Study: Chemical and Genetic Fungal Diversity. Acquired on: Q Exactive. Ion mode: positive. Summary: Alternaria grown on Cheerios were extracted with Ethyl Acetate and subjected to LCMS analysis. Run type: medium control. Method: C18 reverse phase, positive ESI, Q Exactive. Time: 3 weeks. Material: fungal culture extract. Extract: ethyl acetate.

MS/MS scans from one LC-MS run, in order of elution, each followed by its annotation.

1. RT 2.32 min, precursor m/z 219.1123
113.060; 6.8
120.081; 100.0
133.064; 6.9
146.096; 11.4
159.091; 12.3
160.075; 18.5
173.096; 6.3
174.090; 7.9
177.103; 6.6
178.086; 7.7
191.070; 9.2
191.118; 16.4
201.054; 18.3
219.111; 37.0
C12H15N2O2+; most likely C12H14N2O2 as [M+H]+. No structure assigned.
Assigned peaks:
m/z 219.111 C12H15N2O2+ (precursor)
m/z 191.118 C11H15N2O+ (CO lost)
m/z 178.086 C10H12NO2+ (C2H3N lost)
m/z 174.090 C11H12NO+ (CH3NO lost)
m/z 160.075 C10H10NO+ (C2H5NO lost)
m/z 159.091 C10H11N2+ (C2H4O2 lost)
m/z 146.096 C10H12N+ (C2H3NO2 lost)
m/z 133.064 C9H9O+ (C3H6N2O lost)
m/z 120.081 C8H10N+ (C4H5NO2 lost)
m/z 113.060 C6H9O2+
Structure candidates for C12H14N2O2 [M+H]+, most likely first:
Cyclo(L-Phe-Ala), CC1NC(=O)C(Cc2ccccc2)NC1=O 0.20
other 0.80

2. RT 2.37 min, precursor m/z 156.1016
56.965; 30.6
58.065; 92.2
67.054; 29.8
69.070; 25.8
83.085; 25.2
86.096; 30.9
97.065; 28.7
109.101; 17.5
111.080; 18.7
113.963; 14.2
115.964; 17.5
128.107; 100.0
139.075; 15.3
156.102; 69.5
Ion formula C8H14NO2+; adduct and structure open.
Assigned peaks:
m/z 156.102 C8H14NO2+ (precursor)
m/z 139.075 C8H11O2+ (NH3 lost)
m/z 111.080 C7H11O+ (CH3NO lost)
m/z 97.065 C6H9O+ (C2H5NO lost)
m/z 83.085 C6H11+ (C2H3NO2 lost)
m/z 69.070 C5H9+ (C3H5NO2 lost)
m/z 67.054 C5H7+ (C3H7NO2 lost)

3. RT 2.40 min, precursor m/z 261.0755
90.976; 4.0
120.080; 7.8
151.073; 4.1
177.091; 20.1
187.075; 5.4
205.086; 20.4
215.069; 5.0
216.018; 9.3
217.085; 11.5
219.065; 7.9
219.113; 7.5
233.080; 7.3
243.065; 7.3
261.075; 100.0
Level 4: C14H12O5 | [M+H]+.
Assigned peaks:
m/z 261.075 C14H13O5+ (precursor)
m/z 243.065 C14H11O4+ (H2O lost)
m/z 233.080 C13H13O4+ (CO lost)
m/z 219.065 C12H11O4+ (C2H2O lost)
m/z 217.085 C13H13O3+ (CO2 lost)
m/z 215.069 C13H11O3+ (CH2O2 lost)
m/z 205.086 C12H13O3+ (C2O2 lost)
m/z 187.075 C12H11O2+ (C2H2O3 lost)
m/z 177.091 C11H13O2+ (C3O3 lost)

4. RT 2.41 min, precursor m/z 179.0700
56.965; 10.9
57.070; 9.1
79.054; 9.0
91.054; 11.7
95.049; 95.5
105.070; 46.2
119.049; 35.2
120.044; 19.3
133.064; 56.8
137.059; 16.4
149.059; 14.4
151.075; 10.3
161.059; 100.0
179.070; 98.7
C10H11O3+; most likely C10H10O3 as [M+H]+. No structure assigned.
Assigned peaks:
m/z 179.070 C10H11O3+ (precursor)
m/z 161.059 C10H9O2+ (H2O lost)
m/z 151.075 C9H11O2+ (CO lost)
m/z 149.059 C9H9O2+ (CH2O lost)
m/z 137.059 C8H9O2+ (C2H2O lost)
m/z 133.064 C9H9O+ (CH2O2 lost)
m/z 119.049 C8H7O+ (C2H4O2 lost)
m/z 105.070 C8H9+ (C2H2O3 lost)
m/z 95.049 C6H7O+ (C4H4O2 lost)
m/z 91.054 C7H7+ (C3H4O3 lost)
m/z 79.054 C6H7+

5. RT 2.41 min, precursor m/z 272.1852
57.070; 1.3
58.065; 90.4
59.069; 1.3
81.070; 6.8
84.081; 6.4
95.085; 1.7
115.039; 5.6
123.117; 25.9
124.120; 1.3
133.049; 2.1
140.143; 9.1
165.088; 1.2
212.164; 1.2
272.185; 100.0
C14H26NO4+; most likely C14H25NO4 as [M+H]+. No structure assigned. Likely class: Fatty Acyls.
Assigned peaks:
m/z 272.185 C14H26NO4+ (precursor)
m/z 140.143 C9H18N+
m/z 123.117 C9H15+
m/z 115.039 C5H7O3+
m/z 84.081 C5H10N+
m/z 81.070 C6H9+
m/z 58.065 C3H8N+
Structure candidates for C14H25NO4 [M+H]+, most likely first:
COC(=O)CCC(=O)OC1CC(C)(C)NC(C)(C)C1 0.25
CC1(C)CC(OC(=O)CCCC(=O)O)CC(C)(C)N1 0.23
CC(CC(=O)OC1CC(C)(C)NC(C)(C)C1)C(=O)O 0.04
other 0.48

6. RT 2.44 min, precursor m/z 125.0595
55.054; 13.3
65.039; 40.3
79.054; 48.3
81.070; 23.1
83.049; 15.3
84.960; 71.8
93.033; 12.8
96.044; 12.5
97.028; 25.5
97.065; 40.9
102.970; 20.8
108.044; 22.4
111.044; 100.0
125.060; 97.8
Ion formula C7H9O2+; adduct and structure open.
Assigned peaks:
m/z 125.060 C7H9O2+ (precursor)
m/z 111.044 C6H7O2+ (CH2 lost)
m/z 97.065 C6H9O+ (CO lost)
m/z 97.028 C5H5O2+ (C2H4 lost)
m/z 93.033 C6H5O+ (CH4O lost)
m/z 83.049 C5H7O+ (C2H2O lost)
m/z 81.070 C6H9+ (CO2 lost)
m/z 79.054 C6H7+ (CH2O2 lost)
m/z 65.039 C5H5+ (C2H4O2 lost)
m/z 55.054 C4H7+ (C3H2O2 lost)

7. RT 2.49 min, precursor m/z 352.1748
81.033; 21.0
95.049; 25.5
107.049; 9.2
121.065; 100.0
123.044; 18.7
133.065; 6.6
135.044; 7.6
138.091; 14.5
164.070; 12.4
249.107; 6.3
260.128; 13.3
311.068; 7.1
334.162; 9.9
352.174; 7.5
C18H26NO6+; most likely C18H25NO6 as [M+H]+. No structure assigned. Likely class: Phenols.
Assigned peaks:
m/z 352.174 C18H26NO6+ (precursor)
m/z 260.128 C15H18NO3+ (C3H8O3 lost)
m/z 164.070 C9H10NO2+
m/z 138.091 C8H12NO+
m/z 135.044 C8H7O2+
m/z 133.065 C9H9O+
m/z 123.044 C7H7O2+
m/z 121.065 C8H9O+
m/z 107.049 C7H7O+
m/z 95.049 C6H7O+
m/z 81.033 C5H5O+
Structure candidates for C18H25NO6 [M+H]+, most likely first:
CC(O)C(O)C(O)C(O)C=CC=CC(=O)NCCc1ccc(O)cc1 (in silico) 0.21
other 0.79

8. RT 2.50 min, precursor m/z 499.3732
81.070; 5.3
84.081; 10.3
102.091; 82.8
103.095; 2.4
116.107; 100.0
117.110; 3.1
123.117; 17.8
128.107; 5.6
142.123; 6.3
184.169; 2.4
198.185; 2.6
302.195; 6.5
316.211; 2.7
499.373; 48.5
C27H51N2O6+; most likely C27H50N2O6 as [M+H]+. No structure assigned.
Assigned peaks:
m/z 499.373 C27H51N2O6+ (precursor)
m/z 302.195 C15H28NO5+
m/z 142.123 C8H16NO+
m/z 128.107 C7H14NO+
m/z 123.117 C9H15+
m/z 116.107 C6H14NO+
m/z 102.091 C5H12NO+
m/z 84.081 C5H10N+
m/z 81.070 C6H9+
